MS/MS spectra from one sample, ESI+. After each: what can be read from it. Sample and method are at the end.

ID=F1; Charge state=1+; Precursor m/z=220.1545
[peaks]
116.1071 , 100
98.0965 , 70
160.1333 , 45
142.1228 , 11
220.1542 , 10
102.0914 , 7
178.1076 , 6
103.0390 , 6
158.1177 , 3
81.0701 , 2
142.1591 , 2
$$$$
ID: Composition C10H22NO4+; not identified further. RT 143 s.
Peak assignments: m/z 98.0965 C6H12N+; m/z 102.0914 C5H12NO+; m/z 103.0390 C4H7O3+; m/z 116.1071 C6H14NO+; m/z 142.1228 C8H16NO+ (loss of C2H6O3); m/z 160.1333 C8H18NO2+ (loss of C2H4O2); m/z 178.1076 C7H16NO4+ (loss of C3H6); m/z 220.1542 C10H22NO4+ (precursor)

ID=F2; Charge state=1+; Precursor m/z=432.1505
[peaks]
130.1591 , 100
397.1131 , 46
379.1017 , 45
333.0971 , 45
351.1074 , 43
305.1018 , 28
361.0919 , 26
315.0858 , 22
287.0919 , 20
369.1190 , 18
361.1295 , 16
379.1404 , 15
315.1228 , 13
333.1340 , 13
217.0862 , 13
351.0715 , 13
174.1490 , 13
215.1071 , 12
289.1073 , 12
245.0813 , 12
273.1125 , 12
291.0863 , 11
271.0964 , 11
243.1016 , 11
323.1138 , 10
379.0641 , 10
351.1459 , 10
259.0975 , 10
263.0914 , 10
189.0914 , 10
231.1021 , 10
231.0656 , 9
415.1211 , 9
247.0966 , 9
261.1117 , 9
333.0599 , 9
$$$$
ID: Composition C18H26NO11+; not identified further. RT 143 s.
Peak assignments: m/z 174.1490 C9H20NO2+; m/z 189.0914 C12H13O2+; m/z 215.1071 C14H15O2+; m/z 217.0862 C13H13O3+; m/z 231.0656 C13H11O4+; m/z 231.1021 C14H15O3+; m/z 243.1016 C15H15O3+; m/z 247.0966 C14H15O4+; m/z 259.0975 C15H15O4+; m/z 261.1117 C15H17O4+; m/z 263.0914 C14H15O5+; m/z 271.0964 C16H15O4+; m/z 273.1125 C16H17O4+; m/z 287.0919 C16H15O5+; m/z 289.1073 C16H17O5+; m/z 291.0863 C15H15O6+; m/z 305.1018 C16H17O6+; m/z 315.0858 C17H15O6+; m/z 333.0599 C16H13O8+ (loss of C2H13NO3); m/z 333.0971 C17H17O7+ (loss of CH9NO4); m/z 351.0715 C16H15O9+ (loss of C2H11NO2); m/z 351.1074 C17H19O8+ (loss of CH7NO3); m/z 361.0919 C18H17O8+ (loss of H9NO3); m/z 369.1190 C17H21O9+ (loss of CH5NO2); m/z 379.1017 C18H19O9+ (loss of 2 H2O + NH3); m/z 397.1131 C18H21O10+ (loss of H2O + NH3)

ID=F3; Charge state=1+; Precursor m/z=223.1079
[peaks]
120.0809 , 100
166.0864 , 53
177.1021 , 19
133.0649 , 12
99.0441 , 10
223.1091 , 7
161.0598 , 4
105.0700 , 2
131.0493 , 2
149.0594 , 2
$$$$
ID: Level 2: Glycyl-L-phenylalanine | C11H14N2O3 | [M+H]+ | NCC(=O)NC(Cc1ccccc1)C(=O)O. (Carboxylic acids and derivatives). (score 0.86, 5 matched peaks). RT 144 s.
Peak assignments: m/z 120.0809 C8H10N+ phenylalanine immonium; m/z 131.0493 C9H7O+ (loss of C2H8N2O2); m/z 149.0594 C9H9O2+ (piece *C(Cc1ccccc1)C(=O)O); m/z 166.0864 C9H12NO2+ (piece *NC(Cc1ccccc1)C(=O)O); m/z 177.1021 C10H13N2O+ (loss of CH2O2); m/z 223.1091 C11H15N2O3+ (precursor)

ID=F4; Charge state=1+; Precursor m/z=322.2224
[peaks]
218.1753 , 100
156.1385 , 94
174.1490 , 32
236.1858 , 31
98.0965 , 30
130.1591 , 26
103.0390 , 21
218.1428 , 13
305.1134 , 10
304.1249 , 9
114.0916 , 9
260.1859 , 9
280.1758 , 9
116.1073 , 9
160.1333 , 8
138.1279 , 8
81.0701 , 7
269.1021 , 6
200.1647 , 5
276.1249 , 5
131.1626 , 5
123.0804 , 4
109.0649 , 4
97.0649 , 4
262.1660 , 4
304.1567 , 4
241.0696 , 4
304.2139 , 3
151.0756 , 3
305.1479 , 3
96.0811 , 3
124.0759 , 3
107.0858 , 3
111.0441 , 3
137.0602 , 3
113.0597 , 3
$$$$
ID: No annotation. RT 145 s.

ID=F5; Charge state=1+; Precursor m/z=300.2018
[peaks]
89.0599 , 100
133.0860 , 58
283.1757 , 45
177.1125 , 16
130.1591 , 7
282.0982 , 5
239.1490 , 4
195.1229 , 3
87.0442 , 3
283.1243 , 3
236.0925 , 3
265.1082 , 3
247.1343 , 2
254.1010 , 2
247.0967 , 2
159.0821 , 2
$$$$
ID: Hexaethylene glycol, OCCOCCOCCOCCOCCOCCO; C12H26O7, [M+NH4]+. No standard was run. Class: Organooxygen compounds. RT 146 s.
Ranked candidates for C12H26O7 [M+NH4]+: Hexaethylene glycol, OCCOCCOCCOCCOCCOCCO 0.94; not listed 0.06
Peak assignments: m/z 89.0599 C4H9O2+ (piece *CCOCCO); m/z 133.0860 C6H13O3+ (piece *CCOCCOCCO); m/z 239.1490 C10H23O6+ (piece *OCCOCCOCCOCCOCCO); m/z 283.1757 C12H27O7+ (loss of NH3)

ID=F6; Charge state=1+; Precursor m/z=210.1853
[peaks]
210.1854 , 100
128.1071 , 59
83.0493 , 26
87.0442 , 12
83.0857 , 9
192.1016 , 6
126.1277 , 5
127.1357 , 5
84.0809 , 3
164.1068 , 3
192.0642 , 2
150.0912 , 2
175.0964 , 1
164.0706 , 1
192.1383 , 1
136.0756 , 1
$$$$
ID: Composition C13H24NO+; not identified further. RT 146 s.
Peak assignments: m/z 83.0493 C5H7O+; m/z 83.0857 C6H11+; m/z 84.0809 C5H10N+; m/z 126.1277 C8H16N+ (loss of C5H8O); m/z 128.1071 C7H14NO+ (loss of C6H10); m/z 210.1854 C13H24NO+ (precursor)

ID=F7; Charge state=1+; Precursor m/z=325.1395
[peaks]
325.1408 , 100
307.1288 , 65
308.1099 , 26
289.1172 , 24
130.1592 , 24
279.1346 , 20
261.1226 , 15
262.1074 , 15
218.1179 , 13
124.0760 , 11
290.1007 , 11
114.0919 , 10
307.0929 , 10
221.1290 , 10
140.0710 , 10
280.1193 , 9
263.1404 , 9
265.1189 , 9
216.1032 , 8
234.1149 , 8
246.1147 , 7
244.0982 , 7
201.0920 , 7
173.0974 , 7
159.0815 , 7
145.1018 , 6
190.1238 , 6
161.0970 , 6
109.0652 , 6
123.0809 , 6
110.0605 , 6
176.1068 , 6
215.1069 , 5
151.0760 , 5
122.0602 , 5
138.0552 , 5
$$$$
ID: Composition C15H21N2O6+; not identified further. RT 153 s.
Peak assignments: m/z 109.0652 C7H9O+; m/z 110.0605 C6H8NO+; m/z 114.0919 C6H12NO+; m/z 122.0602 C7H8NO+; m/z 123.0809 C8H11O+; m/z 124.0760 C7H10NO+; m/z 138.0552 C7H8NO2+; m/z 140.0710 C7H10NO2+; m/z 145.1018 C11H13+; m/z 151.0760 C9H11O2+; m/z 159.0815 C11H11O+; m/z 161.0970 C11H13O+; m/z 176.1068 C11H14NO+; m/z 190.1238 C12H16NO+; m/z 201.0920 C13H13O2+; m/z 215.1069 C14H15O2+; m/z 218.1179 C13H16NO2+; m/z 221.1290 C12H17N2O2+; m/z 261.1226 C14H17N2O3+ (loss of CH2O2 + H2O); m/z 262.1074 C14H16NO4+ (loss of CH5NO2); m/z 265.1189 C13H17N2O4+ (loss of C2H4O2); m/z 279.1346 C14H19N2O4+ (loss of CH2O2); m/z 307.1288 C15H19N2O5+ (loss of H2O); m/z 325.1408 C15H21N2O6+ (precursor)

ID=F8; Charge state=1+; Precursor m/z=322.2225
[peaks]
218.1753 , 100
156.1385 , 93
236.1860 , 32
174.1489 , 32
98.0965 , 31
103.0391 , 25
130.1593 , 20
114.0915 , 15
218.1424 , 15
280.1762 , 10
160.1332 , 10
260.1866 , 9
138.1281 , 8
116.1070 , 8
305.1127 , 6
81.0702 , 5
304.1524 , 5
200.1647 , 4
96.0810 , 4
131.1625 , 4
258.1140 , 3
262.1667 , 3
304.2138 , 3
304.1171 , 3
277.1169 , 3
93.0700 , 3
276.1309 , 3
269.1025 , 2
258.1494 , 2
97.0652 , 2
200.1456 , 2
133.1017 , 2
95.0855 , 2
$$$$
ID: No confident match or formula. RT 158 s.

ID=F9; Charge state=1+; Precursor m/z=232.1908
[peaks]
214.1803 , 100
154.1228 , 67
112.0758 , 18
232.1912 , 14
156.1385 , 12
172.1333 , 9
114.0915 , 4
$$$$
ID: Likely formula C12H25NO3 ([M+H]+, ion C12H26NO3+). RT 159 s.
Peak assignments: m/z 112.0758 C6H10NO+; m/z 154.1228 C9H16NO+ (loss of C3H10O2); m/z 156.1385 C9H18NO+ (loss of C3H8O2); m/z 172.1333 C9H18NO2+ (loss of C3H8O); m/z 214.1803 C12H24NO2+ (loss of H2O); m/z 232.1912 C12H26NO3+ (precursor)

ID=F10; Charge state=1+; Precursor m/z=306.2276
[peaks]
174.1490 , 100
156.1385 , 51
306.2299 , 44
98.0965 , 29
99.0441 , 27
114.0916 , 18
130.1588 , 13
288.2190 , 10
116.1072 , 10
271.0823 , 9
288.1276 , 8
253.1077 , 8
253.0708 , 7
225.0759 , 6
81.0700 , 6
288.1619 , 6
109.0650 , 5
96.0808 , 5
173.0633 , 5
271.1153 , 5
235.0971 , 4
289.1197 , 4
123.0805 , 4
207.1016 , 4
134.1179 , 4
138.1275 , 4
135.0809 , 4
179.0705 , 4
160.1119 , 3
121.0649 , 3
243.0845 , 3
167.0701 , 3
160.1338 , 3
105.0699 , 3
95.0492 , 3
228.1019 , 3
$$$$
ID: Likely formula C15H31NO5 ([M+H]+, ion C15H32NO5+). RT 159 s.
Peak assignments: m/z 81.0700 C6H9+; m/z 96.0808 C6H10N+; m/z 98.0965 C6H12N+; m/z 99.0441 C5H7O2+; m/z 109.0650 C7H9O+; m/z 114.0916 C6H12NO+; m/z 116.1072 C6H14NO+; m/z 123.0805 C8H11O+; m/z 130.1588 C8H20N+; m/z 134.1179 C6H16NO2+; m/z 156.1385 C9H18NO+; m/z 174.1490 C9H20NO2+; m/z 306.2299 C15H32NO5+ (precursor)

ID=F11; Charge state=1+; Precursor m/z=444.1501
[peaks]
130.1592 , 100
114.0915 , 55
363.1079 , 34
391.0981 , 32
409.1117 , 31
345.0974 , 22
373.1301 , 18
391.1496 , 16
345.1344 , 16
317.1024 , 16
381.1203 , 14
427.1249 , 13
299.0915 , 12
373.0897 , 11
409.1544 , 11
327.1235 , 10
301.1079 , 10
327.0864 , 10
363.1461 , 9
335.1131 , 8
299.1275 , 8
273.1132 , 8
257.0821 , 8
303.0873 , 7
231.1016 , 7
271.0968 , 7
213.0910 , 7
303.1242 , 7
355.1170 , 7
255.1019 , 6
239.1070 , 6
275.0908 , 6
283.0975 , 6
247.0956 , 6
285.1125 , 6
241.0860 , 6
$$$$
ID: Composition C19H26NO11+; not identified further. RT 163 s.
Peak assignments: m/z 213.0910 C14H13O2+; m/z 231.1016 C14H15O3+; m/z 239.1070 C16H15O2+; m/z 241.0860 C15H13O3+; m/z 255.1019 C16H15O3+; m/z 271.0968 C16H15O4+; m/z 273.1132 C16H17O4+; m/z 275.0908 C15H15O5+; m/z 283.0975 C17H15O4+; m/z 285.1125 C17H17O4+; m/z 299.0915 C17H15O5+; m/z 299.1275 C18H19O4+; m/z 301.1079 C17H17O5+; m/z 303.0873 C16H15O6+; m/z 317.1024 C17H17O6+; m/z 327.0864 C18H15O6+; m/z 335.1131 C17H19O7+; m/z 345.0974 C18H17O7+ (loss of CH9NO4); m/z 363.1079 C18H19O8+ (loss of CH7NO3); m/z 427.1249 C19H23O11+ (loss of NH3)

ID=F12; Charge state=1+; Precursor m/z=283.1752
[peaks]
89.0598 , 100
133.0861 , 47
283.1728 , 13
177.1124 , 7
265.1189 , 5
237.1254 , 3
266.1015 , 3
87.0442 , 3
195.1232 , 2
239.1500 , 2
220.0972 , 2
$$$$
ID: [M+H]+ of Hexaethylene glycol (C12H26O7); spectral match. OCCOCCOCCOCCOCCOCCO. Class: Organic oxygen compounds / Organooxygen compounds. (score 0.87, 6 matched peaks). RT 164 s.
Peak assignments: m/z 87.0442 C4H7O2+; m/z 89.0598 C4H9O2+ (piece *CCOCCO); m/z 133.0861 C6H13O3+ (piece *CCOCCOCCO); m/z 177.1124 C8H17O4+ (piece *CCOCCOCCOCCO); m/z 195.1232 C8H19O5+ (piece *OCCOCCOCCOCCO); m/z 239.1500 C10H23O6+ (loss of C2H4O); m/z 283.1728 C12H27O7+ (precursor)

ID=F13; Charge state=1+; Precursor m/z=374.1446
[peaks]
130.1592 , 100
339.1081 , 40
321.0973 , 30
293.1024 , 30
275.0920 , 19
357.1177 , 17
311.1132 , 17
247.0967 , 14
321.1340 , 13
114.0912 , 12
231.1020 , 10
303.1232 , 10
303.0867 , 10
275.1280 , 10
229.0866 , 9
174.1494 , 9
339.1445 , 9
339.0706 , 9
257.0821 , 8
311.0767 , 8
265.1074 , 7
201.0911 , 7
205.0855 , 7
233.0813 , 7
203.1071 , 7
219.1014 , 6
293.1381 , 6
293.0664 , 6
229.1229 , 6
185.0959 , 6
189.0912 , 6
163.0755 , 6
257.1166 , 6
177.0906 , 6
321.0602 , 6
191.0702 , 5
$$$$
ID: Composition C16H24NO9+; not identified further. RT 164 s.
Peak assignments: m/z 163.0755 C10H11O2+; m/z 174.1494 C9H20NO2+; m/z 177.0906 C11H13O2+; m/z 185.0959 C13H13O+; m/z 189.0912 C12H13O2+; m/z 191.0702 C11H11O3+; m/z 201.0911 C13H13O2+; m/z 203.1071 C13H15O2+; m/z 205.0855 C12H13O3+; m/z 219.1014 C13H15O3+; m/z 229.0866 C14H13O3+; m/z 229.1229 C15H17O2+; m/z 231.1020 C14H15O3+; m/z 233.0813 C13H13O4+; m/z 247.0967 C14H15O4+; m/z 265.1074 C14H17O5+; m/z 275.0920 C15H15O5+ (loss of CH9NO4); m/z 293.0664 C14H13O7+ (loss of C2H11NO2); m/z 293.1024 C15H17O6+ (loss of CH7NO3); m/z 303.0867 C16H15O6+ (loss of H9NO3); m/z 311.0767 C14H15O8+ (loss of C2H9NO); m/z 311.1132 C15H19O7+ (loss of CH5NO2); m/z 321.0973 C16H17O7+ (loss of 2 H2O + NH3); m/z 339.1081 C16H19O8+ (loss of H2O + NH3); m/z 357.1177 C16H21O9+ (loss of NH3)

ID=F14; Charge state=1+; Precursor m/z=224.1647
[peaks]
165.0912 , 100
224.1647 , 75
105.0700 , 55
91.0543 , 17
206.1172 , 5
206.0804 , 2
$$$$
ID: Composition C13H22NO2+; not identified further. RT 165 s.
Peak assignments: m/z 91.0543 C7H7+; m/z 105.0700 C8H9+; m/z 165.0912 C10H13O2+ (loss of C3H9N); m/z 224.1647 C13H22NO2+ (precursor)

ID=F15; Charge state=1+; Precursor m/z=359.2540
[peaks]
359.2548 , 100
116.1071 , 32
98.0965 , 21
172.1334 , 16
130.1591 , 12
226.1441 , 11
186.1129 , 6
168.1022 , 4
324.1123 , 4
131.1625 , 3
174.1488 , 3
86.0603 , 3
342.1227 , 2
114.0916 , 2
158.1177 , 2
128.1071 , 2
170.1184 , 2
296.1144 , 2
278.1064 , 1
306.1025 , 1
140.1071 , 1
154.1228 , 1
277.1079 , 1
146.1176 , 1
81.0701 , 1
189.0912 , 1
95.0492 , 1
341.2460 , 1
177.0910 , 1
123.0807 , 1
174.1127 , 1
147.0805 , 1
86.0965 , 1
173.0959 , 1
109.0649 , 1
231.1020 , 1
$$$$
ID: Likely formula C18H34N2O5 ([M+H]+, ion C18H35N2O5+). RT 166 s.
Peak assignments: m/z 86.0603 C4H8NO+; m/z 98.0965 C6H12N+; m/z 114.0916 C6H12NO+; m/z 116.1071 C6H14NO+; m/z 128.1071 C7H14NO+; m/z 130.1591 C8H20N+; m/z 140.1071 C8H14NO+; m/z 146.1176 C7H16NO2+; m/z 154.1228 C9H16NO+; m/z 158.1177 C8H16NO2+; m/z 168.1022 C9H14NO2+; m/z 170.1184 C9H16NO2+; m/z 172.1334 C9H18NO2+; m/z 174.1488 C9H20NO2+; m/z 186.1129 C9H16NO3+; m/z 226.1441 C12H20NO3+; m/z 359.2548 C18H35N2O5+ (precursor)

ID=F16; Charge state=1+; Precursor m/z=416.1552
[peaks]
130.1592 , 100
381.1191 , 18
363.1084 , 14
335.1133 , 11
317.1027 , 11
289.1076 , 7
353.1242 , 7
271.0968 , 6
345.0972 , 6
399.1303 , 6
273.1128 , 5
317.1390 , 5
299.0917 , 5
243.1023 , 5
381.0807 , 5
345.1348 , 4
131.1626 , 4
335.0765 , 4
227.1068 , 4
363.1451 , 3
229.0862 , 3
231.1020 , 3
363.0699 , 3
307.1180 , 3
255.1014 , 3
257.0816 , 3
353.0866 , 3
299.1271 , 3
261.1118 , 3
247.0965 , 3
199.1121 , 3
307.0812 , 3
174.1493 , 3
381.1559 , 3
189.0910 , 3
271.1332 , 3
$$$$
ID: Composition C18H26NO10+; not identified further. RT 170 s.
Peak assignments: m/z 243.1023 C15H15O3+; m/z 271.0968 C16H15O4+; m/z 273.1128 C16H17O4+; m/z 289.1076 C16H17O5+; m/z 299.0917 C17H15O5+; m/z 317.1027 C17H17O6+ (loss of CH9NO4); m/z 335.1133 C17H19O7+ (loss of CH7NO3); m/z 345.0972 C18H17O7+ (loss of H9NO3); m/z 353.1242 C17H21O8+ (loss of CH5NO2); m/z 363.1084 C18H19O8+ (loss of 2 H2O + NH3); m/z 381.1191 C18H21O9+ (loss of H2O + NH3)

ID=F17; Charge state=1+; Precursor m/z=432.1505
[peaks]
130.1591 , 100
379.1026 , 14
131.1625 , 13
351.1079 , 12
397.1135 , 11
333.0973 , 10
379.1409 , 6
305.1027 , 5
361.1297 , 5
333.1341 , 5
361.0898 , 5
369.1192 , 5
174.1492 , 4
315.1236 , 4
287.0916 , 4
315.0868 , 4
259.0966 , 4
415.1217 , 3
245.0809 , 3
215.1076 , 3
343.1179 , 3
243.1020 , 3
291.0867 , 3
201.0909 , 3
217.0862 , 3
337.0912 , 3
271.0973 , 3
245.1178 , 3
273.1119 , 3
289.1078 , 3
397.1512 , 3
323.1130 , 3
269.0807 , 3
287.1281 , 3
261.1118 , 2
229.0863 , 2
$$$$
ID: Composition C18H26NO11+; not identified further. RT 172 s.
Peak assignments: m/z 174.1492 C9H20NO2+; m/z 287.0916 C16H15O5+; m/z 305.1027 C16H17O6+; m/z 333.0973 C17H17O7+ (loss of CH9NO4); m/z 351.1079 C17H19O8+ (loss of CH7NO3); m/z 369.1192 C17H21O9+ (loss of CH5NO2); m/z 379.1026 C18H19O9+ (loss of 2 H2O + NH3); m/z 397.1135 C18H21O10+ (loss of H2O + NH3)

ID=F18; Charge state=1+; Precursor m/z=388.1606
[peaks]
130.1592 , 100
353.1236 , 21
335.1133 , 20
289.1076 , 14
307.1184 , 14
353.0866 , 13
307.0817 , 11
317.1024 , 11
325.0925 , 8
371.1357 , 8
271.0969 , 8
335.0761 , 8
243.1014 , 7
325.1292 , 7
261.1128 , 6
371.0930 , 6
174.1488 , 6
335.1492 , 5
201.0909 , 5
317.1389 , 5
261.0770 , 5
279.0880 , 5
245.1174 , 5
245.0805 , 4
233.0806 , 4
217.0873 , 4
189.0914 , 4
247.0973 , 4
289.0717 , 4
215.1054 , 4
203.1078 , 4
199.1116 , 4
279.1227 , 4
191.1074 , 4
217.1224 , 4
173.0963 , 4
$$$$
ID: Composition C17H26NO9+; not identified further. RT 173 s.
Peak assignments: m/z 174.1488 C9H20NO2+; m/z 189.0914 C12H13O2+; m/z 201.0909 C13H13O2+; m/z 243.1014 C15H15O3+; m/z 245.0805 C14H13O4+; m/z 245.1174 C15H17O3+; m/z 247.0973 C14H15O4+; m/z 261.1128 C15H17O4+; m/z 271.0969 C16H15O4+; m/z 289.0717 C15H13O6+ (loss of C2H13NO3); m/z 289.1076 C16H17O5+ (loss of CH9NO4); m/z 307.0817 C15H15O7+ (loss of C2H11NO2); m/z 307.1184 C16H19O6+ (loss of CH7NO3); m/z 317.1024 C17H17O6+ (loss of H9NO3); m/z 325.0925 C15H17O8+ (loss of C2H9NO); m/z 325.1292 C16H21O7+ (loss of CH5NO2); m/z 335.1133 C17H19O7+ (loss of 2 H2O + NH3); m/z 353.1236 C17H21O8+ (loss of H2O + NH3)

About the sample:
Source given for the study: environmental samples
Instrument: Q Exactive
Preparation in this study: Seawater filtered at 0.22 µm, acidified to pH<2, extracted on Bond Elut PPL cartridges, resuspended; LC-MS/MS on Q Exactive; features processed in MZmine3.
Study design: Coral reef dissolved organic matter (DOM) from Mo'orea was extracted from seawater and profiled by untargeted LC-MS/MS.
Setting: coral reef, Mo'orea
Material: seawater DOM (PPL extract)
Method: Q Exactive LC-MS/MS, PPL extract
Study: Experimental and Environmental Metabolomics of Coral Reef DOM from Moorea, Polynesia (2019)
